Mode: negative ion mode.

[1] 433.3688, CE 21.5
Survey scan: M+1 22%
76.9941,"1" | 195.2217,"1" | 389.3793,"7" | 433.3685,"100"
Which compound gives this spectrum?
Composition C28H49O3-; not identified further. RT 28.9 min.

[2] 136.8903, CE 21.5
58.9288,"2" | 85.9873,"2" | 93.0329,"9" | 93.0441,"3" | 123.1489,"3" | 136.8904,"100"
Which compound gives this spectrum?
Not annotated. RT 27.2 min.

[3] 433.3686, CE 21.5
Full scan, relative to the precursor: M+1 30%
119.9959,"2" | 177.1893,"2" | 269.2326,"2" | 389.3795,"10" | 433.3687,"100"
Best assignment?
Composition C28H49O3-; not identified further. RT 26.8 min.

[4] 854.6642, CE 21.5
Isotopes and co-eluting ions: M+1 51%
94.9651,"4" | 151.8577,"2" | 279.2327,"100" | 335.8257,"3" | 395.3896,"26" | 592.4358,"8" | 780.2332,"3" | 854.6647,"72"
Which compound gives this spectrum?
Ion C49H93NO8P-, likely [M-H]- of C49H94NO8P; structure open. RT 24.3 min.

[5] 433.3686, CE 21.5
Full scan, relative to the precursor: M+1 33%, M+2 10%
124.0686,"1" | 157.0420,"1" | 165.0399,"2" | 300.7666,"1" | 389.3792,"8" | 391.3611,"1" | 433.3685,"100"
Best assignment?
Composition C28H49O3-; not identified further. RT 25.5 min.

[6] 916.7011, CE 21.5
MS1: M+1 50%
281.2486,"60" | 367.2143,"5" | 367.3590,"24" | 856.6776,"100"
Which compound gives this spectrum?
Ion C51H99NO10P-, likely [M+HCOO]- of C50H98NO8P; structure open. RT 23.5 min.

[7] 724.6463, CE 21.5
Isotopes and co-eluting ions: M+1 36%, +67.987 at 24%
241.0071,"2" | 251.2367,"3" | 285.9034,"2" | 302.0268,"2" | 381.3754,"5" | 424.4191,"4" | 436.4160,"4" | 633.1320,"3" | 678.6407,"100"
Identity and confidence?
Composition C44H86NO6-; not identified further. RT 22.6 min.

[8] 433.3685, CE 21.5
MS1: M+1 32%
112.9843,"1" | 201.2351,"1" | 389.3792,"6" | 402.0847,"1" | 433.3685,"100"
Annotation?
Composition C28H49O3-; not identified further. RT 28.3 min.

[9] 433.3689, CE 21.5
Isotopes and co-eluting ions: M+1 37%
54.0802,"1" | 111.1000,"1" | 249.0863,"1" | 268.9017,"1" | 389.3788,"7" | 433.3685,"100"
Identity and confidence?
Composition C28H49O3-; not identified further. RT 24.0 min.

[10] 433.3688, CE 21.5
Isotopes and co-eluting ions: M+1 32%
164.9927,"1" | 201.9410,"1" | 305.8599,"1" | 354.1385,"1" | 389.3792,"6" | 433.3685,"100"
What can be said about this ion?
Composition C28H49O3-; not identified further. RT 24.8 min.

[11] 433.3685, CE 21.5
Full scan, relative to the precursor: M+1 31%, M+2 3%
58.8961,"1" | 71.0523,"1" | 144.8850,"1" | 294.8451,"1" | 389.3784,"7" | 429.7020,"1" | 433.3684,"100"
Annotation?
Composition C28H49O3-; not identified further. RT 25.3 min.

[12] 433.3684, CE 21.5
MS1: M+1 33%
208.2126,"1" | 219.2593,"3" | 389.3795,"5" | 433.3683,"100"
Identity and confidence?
Ion C28H49O3-, likely [M-H]- of C28H50O3; structure open. RT 27.0 min.
Structure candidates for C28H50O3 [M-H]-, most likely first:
  4-hydroxy-6-tricosylpyran-2-one, CCCCCCCCCCCCCCCCCCCCCCCc1cc(O)cc(=O)o1 (0.12)
  something else (0.88)

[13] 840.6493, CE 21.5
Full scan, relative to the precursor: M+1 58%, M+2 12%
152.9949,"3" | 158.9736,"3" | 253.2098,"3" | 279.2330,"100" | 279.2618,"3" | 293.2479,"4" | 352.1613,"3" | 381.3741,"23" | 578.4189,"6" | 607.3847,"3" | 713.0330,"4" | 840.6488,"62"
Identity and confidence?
Ion C48H91NO8P-, likely [M-H]- of C48H92NO8P; structure open. RT 23.4 min.

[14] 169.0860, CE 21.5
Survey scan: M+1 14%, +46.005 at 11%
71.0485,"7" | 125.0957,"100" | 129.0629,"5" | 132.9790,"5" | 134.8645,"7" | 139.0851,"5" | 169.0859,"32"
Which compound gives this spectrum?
No confident match or formula. RT 28.1 min.

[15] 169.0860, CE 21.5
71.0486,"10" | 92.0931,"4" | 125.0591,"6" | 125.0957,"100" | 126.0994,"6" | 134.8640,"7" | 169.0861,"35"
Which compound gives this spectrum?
No confident match or formula. RT 27.6 min.

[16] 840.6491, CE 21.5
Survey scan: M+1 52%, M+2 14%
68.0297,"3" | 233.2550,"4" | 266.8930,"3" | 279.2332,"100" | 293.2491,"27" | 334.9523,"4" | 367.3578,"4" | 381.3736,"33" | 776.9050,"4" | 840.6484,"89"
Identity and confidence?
Ion C48H91NO8P-, likely [M-H]- of C48H92NO8P; structure open. RT 23.1 min.

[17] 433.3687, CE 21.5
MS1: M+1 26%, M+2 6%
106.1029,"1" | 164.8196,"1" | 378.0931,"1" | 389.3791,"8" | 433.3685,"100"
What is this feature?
Composition C28H49O3-; not identified further. RT 22.7 min.

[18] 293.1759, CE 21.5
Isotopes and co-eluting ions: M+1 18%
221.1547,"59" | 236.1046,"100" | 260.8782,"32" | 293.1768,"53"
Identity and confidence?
Ion C17H25O4-, likely [M-H]- of C17H26O4; structure open. RT 25.1 min.
Structure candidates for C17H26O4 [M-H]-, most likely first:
  CC(C)(C)C1=CC(O)(CCC(=O)O)C=C(C(C)(C)C)C1=O (0.37)
  CCOC(=O)C1=CC(O)(C(C)(C)C)C(=O)C(C(C)(C)C)=C1 (0.04)
  (3,5-ditert-butyl-4-hydroxyphenyl) 3-hydroxypropanoate, CC(C)(C)c1cc(OC(=O)CCO)cc(C(C)(C)C)c1O (0.04)
  something else (0.55)

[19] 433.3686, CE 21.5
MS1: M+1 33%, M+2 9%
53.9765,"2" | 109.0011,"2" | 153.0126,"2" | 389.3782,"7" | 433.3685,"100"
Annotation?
Composition C28H49O3-; not identified further. RT 26.6 min.

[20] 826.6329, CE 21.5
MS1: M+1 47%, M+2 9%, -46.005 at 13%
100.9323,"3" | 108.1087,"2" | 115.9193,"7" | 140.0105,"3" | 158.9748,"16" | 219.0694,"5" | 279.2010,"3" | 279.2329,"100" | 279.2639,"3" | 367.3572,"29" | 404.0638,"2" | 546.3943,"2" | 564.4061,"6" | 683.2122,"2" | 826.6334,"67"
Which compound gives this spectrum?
Lipid: PE 18:2_24:0 (C47H90NO8P, [M-H]-). RT 22.7 min.

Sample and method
Organism or sample type: Solanum lycopersicum
Acquired on: Thermo Q Exactive Plus Orbitrap
Treatment: hypoxia (48 h waterlogging)
Extract: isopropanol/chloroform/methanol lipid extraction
Strain: Moneymaker
Material: roots
Method: C30 reversed phase, negative mode
Run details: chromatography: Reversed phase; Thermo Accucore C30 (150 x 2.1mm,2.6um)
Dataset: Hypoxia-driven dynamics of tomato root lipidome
